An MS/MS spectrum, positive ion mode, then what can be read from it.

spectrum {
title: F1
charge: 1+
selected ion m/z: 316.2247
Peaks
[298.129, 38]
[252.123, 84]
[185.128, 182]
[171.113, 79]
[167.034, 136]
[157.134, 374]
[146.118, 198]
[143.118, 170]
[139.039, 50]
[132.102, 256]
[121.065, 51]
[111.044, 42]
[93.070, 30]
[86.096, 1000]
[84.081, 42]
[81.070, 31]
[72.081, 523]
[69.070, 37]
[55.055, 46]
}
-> Likely formula C15H29N3O4 ([M+H]+, ion C15H30N3O4+). (p = 0.92). Eluted at 4.2 min.
Peak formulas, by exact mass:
- 55.055: C4H7+
- 72.081: C4H10N+
- 84.081: C5H10N+
- 86.096: C5H12N+
- 111.044: C6H7O2+
- 121.065: C8H9O+
- 132.102: C6H14NO2+
- 139.039: C7H7O3+
- 143.118: C7H15N2O+
- 146.118: C7H16NO2+
- 157.134: C8H17N2O+
- 167.034: C8H7O4+
- 171.113: C8H15N2O2+
- 185.128: C9H17N2O2+

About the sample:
Sample origin: Mus musculus
Instrument: Q Exactive
Study design: Fecal metabolomes of mice made hyperglycemic with streptozotocin or given a sham vehicle, then treated with antibiotic. The study asks how hyperglycemia affects gut metabolome resilience to antibiotic treatment.
Run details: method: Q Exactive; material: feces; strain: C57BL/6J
Data set: Hyperglycemic Gut Antibiotic Resilience
MassIVE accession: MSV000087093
